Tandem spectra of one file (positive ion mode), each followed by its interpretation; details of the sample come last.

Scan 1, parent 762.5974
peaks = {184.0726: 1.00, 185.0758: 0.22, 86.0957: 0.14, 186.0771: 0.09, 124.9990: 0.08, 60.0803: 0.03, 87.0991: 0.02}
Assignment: Level 3: PC 34:0 | C42H84NO8P | [M+H]+. Only the total of carbons and double bonds is known. Elutes at 16.5 min.
Annotated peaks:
184.0726 C5H15NO4P+
124.9990 C2H6O4P+
86.0957 C5H12N+

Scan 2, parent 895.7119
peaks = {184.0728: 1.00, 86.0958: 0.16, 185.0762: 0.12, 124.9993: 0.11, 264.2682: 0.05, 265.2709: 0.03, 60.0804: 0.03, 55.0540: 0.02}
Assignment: No confident match or formula. Elutes at 16.4 min.

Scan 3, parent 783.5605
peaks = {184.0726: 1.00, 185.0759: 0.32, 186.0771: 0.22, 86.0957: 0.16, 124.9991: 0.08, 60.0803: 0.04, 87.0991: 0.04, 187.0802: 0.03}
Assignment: Unassigned. Elutes at 16.4 min.

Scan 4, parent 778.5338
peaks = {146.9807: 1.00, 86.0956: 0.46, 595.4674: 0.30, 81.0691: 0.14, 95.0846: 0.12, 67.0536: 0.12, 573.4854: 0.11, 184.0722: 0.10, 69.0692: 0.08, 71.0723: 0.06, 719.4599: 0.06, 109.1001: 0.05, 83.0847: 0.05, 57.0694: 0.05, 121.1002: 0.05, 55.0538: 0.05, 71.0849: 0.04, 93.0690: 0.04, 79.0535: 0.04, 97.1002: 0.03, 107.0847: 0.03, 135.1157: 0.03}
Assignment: Lipid PC 34:3 (C42H78NO8P, [M+Na]+); chains and positions are not fixed. Elutes at 16.5 min.
Annotated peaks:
573.4854 C37H65O4+
146.9807 C2H5NaO4P+
121.1002 C9H13+
109.1001 C8H13+
95.0846 C7H11+
93.0690 C7H9+
86.0956 C5H12N+
83.0847 C6H11+
81.0691 C6H9+
71.0849 C5H11+
69.0692 C5H9+
67.0536 C5H7+
57.0694 C4H9+
55.0538 C4H7+

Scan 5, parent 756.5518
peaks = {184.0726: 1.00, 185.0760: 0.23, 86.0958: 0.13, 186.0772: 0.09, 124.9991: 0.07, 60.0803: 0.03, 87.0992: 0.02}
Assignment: PC 34:3, C42H78NO8P, [M+H]+; phosphatidylcholine by its class-specific fragments. Elutes at 16.5 min.
Annotated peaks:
184.0726 C5H15NO4P+
124.9991 C2H6O4P+
86.0958 C5H12N+

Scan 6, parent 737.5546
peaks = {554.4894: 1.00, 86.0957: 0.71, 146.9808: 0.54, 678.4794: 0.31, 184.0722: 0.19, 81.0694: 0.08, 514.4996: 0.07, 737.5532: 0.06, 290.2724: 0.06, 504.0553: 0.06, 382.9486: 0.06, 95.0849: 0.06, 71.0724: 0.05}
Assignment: C40H79N2NaO6P+; most likely C40H79N2O6P as [M+Na]+. No structure assigned. Elutes at 16.5 min.
Annotated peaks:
737.5532 C40H79N2NaO6P+ (precursor)
678.4794 C37H70NNaO6P+ (C3H9N lost)
554.4894 C37H64NO2+
146.9808 C2H5NaO4P+
95.0849 C7H11+
86.0957 C5H12N+
81.0694 C6H9+

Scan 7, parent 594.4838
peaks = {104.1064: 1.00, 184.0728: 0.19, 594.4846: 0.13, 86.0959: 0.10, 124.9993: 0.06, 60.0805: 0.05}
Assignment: The ion is C32H69NO6P+. Likely class: Glycerophospholipids. Elutes at 16.6 min.
Annotated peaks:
594.4846 C32H69NO6P+ (precursor)
184.0728 C5H15NO4P+
124.9993 C2H6O4P+
104.1064 C5H14NO+
86.0959 C5H12N+
60.0805 C3H10N+

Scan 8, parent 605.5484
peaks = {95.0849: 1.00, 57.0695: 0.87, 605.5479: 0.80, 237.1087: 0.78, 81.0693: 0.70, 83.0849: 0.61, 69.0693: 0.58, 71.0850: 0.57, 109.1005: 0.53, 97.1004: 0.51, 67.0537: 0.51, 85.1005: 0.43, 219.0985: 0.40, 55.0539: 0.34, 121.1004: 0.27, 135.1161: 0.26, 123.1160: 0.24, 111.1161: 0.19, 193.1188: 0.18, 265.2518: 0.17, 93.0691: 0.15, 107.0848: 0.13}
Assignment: C39H73O4+; most likely C39H74O5 as [M+H-H2O]+. No structure assigned. Elutes at 16.3 min.
Annotated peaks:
605.5479 C39H73O4+ (precursor)
135.1161 C10H15+
123.1160 C9H15+
121.1004 C9H13+
111.1161 C8H15+
109.1005 C8H13+
107.0848 C8H11+
97.1004 C7H13+
95.0849 C7H11+
93.0691 C7H9+
85.1005 C6H13+
83.0849 C6H11+
81.0693 C6H9+
71.0850 C5H11+
69.0693 C5H9+
67.0537 C5H7+
57.0695 C4H9+
55.0539 C4H7+

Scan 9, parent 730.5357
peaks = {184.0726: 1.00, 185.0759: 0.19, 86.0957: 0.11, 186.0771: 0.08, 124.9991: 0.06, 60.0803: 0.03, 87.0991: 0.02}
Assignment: [M+H]+ of PC 32:2, C40H76NO8P (rule-based lipid annotation). Sum composition; the individual chains are not resolved. Elutes at 16.5 min.
Annotated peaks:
184.0726 C5H15NO4P+
124.9991 C2H6O4P+
86.0957 C5H12N+

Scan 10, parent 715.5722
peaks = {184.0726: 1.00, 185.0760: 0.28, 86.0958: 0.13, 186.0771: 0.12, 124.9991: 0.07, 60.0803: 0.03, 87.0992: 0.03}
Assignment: Level 3: SM 35:2;O2 | C40H79N2O6P | [M+H]+. Elutes at 16.5 min.
Annotated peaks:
184.0726 C5H15NO4P+
124.9991 C2H6O4P+
86.0958 C5H12N+

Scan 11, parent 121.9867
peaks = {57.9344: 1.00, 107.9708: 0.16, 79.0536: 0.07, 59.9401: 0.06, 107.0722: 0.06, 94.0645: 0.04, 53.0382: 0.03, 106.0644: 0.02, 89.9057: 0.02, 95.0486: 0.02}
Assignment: Unassigned. Elutes at 16.5 min.

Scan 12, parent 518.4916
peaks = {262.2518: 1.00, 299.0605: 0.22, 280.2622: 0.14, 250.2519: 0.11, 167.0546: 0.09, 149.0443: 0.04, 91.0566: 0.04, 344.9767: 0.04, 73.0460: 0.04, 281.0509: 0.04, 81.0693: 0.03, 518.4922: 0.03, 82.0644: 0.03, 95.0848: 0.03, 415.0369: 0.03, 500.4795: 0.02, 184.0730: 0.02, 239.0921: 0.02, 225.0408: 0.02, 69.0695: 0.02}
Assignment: C34H64NO2+; most likely C34H65NO3 as [M+H-H2O]+. No structure assigned. Elutes at 16.6 min.
Annotated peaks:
518.4922 C34H64NO2+ (precursor)
280.2622 C18H34NO+
262.2518 C18H32N+
250.2519 C17H32N+

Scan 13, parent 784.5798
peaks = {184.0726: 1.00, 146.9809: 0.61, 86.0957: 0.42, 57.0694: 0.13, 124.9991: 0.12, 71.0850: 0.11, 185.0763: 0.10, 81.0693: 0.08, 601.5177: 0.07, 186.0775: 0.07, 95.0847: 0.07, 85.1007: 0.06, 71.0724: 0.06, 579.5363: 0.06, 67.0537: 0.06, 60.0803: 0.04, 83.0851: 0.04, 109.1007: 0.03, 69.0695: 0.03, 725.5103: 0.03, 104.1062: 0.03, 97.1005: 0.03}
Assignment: The ion is C42H84NNaO8P+. Elutes at 16.6 min.
Annotated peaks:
146.9809 C2H5NaO4P+
95.0847 C7H11+
86.0957 C5H12N+
85.1007 C6H13+
81.0693 C6H9+
71.0850 C5H11+
67.0537 C5H7+
60.0803 C3H10N+
57.0694 C4H9+

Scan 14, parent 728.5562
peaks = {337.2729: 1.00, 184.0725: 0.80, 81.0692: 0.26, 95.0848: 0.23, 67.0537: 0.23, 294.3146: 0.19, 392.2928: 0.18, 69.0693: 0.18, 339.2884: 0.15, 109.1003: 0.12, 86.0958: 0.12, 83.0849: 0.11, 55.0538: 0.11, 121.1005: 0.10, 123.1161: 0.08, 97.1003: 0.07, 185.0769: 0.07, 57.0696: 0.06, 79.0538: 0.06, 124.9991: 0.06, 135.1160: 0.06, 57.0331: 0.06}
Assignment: The ion is C41H79NO7P+. Elutes at 16.6 min.
Annotated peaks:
392.2928 C27H38NO+
184.0725 C5H15NO4P+
135.1160 C10H15+
124.9991 C2H6O4P+
123.1161 C9H15+
121.1005 C9H13+
109.1003 C8H13+
97.1003 C7H13+
95.0848 C7H11+
86.0958 C5H12N+
83.0849 C6H11+
81.0692 C6H9+
79.0538 C6H7+
69.0693 C5H9+
67.0537 C5H7+
57.0696 C4H9+
57.0331 C3H5O+
55.0538 C4H7+

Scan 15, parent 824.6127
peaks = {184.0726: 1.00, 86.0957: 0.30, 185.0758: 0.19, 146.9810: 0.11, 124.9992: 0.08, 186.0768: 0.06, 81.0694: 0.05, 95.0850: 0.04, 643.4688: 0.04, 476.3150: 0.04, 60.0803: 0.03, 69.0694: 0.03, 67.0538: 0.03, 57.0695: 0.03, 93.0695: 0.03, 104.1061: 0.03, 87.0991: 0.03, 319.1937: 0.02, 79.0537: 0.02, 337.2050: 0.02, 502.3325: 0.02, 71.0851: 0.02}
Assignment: C47H87NO8P+; most likely C47H86NO8P as [M+H]+. No structure assigned. Elutes at 16.5 min.
Annotated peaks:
184.0726 C5H15NO4P+
124.9992 C2H6O4P+
95.0850 C7H11+
86.0957 C5H12N+
81.0694 C6H9+

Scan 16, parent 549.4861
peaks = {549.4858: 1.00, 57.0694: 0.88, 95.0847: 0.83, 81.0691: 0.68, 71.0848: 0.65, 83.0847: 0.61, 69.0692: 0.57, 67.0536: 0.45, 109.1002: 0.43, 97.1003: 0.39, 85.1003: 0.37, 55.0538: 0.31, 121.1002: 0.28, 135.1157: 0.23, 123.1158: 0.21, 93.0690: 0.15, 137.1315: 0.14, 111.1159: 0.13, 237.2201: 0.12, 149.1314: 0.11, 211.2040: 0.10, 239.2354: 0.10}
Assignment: The ion is C35H65O4+. Likely class: Glycerolipids. Elutes at 16.6 min.
Annotated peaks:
549.4858 C35H65O4+ (precursor)
239.2354 C16H31O+
237.2201 C16H29O+
211.2040 C14H27O+
149.1314 C11H17+
137.1315 C10H17+
135.1157 C10H15+
123.1158 C9H15+
121.1002 C9H13+
111.1159 C8H15+
109.1002 C8H13+
97.1003 C7H13+
95.0847 C7H11+
93.0690 C7H9+
85.1003 C6H13+
83.0847 C6H11+
81.0691 C6H9+
71.0848 C5H11+
69.0692 C5H9+
67.0536 C5H7+
57.0694 C4H9+
55.0538 C4H7+

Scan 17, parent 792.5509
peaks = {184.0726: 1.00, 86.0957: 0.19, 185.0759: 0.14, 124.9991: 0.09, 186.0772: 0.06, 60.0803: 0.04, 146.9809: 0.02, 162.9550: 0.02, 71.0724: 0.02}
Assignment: Tentative composition C45H79NO8P+. Elutes at 16.6 min.
Annotated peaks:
184.0726 C5H15NO4P+
124.9991 C2H6O4P+
86.0957 C5H12N+

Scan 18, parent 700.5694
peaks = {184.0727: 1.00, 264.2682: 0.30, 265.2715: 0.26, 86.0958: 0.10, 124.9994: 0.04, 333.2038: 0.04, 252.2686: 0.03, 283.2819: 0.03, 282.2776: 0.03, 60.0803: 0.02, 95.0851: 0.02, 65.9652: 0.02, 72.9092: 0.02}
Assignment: Level 3: HexCer 18:1;O2/16:0 | C40H77NO8 | [M+H]+. Elutes at 16.4 min.

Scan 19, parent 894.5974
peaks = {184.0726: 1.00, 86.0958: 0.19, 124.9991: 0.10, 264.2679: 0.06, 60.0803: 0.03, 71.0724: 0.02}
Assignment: Level 4: C53H85NO8P+. Elutes at 16.4 min.
Annotated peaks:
184.0726 C5H15NO4P+
124.9991 C2H6O4P+
86.0958 C5H12N+

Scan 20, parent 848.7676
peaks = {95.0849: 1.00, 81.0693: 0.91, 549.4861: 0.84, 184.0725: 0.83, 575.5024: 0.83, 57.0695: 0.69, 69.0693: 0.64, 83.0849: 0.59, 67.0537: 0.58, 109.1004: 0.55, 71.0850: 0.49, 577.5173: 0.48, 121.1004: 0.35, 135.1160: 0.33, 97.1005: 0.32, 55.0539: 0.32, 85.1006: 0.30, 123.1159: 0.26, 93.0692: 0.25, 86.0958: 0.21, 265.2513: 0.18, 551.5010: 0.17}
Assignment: Level 4: C53H102NO6+. Elutes at 16.5 min.
Annotated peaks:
551.5010 C35H67O4+
265.2513 C18H33O+
184.0725 C9H12O4+•
135.1160 C10H15+
123.1159 C9H15+
121.1004 C9H13+
109.1004 C8H13+
97.1005 C7H13+
95.0849 C7H11+
93.0692 C7H9+
86.0958 C5H12N+
85.1006 C6H13+
83.0849 C6H11+
81.0693 C6H9+
71.0850 C5H11+
69.0693 C5H9+
67.0537 C5H7+
57.0695 C4H9+
55.0539 C4H7+

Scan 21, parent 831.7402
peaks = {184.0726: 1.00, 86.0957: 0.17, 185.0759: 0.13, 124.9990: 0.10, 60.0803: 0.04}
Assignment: Not annotated. Elutes at 16.5 min.

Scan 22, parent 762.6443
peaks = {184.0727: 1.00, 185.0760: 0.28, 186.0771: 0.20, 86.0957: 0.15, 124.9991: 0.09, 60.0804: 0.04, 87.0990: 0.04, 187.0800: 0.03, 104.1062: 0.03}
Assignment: No annotation. Elutes at 16.3 min.

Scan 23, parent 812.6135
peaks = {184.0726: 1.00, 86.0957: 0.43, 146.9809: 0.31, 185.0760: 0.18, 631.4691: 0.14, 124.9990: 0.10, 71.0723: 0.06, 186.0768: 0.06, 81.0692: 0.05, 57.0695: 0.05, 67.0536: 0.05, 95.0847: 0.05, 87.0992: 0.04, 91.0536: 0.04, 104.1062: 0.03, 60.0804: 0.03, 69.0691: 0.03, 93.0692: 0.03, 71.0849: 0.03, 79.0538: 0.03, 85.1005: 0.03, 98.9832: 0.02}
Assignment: Lipid PC 38:3 (C46H86NO8P, [M+H]+); chains and positions are not fixed. Elutes at 16.6 min.
Annotated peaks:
184.0726 C5H15NO4P+
124.9990 C2H6O4P+
95.0847 C7H11+
91.0536 C7H7+
86.0957 C5H12N+
81.0692 C6H9+
67.0536 C5H7+
57.0695 C4H9+

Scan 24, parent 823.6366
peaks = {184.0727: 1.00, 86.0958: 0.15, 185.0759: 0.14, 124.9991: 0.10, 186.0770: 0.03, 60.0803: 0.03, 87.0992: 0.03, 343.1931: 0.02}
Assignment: No confident match or formula. Elutes at 16.4 min.

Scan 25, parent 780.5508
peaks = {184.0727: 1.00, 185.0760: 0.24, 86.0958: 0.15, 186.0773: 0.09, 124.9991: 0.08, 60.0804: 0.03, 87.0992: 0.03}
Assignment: Fragments are those of a phosphatidylcholine. Mass fits PC 36:5, C44H78NO8P, as [M+H]+. Elutes at 16.4 min.
Annotated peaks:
184.0727 C5H15NO4P+
124.9991 C2H6O4P+
86.0958 C5H12N+

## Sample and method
Species: Homo sapiens
Mass spectrometer: Orbitrap Fusion Lumos
Sample: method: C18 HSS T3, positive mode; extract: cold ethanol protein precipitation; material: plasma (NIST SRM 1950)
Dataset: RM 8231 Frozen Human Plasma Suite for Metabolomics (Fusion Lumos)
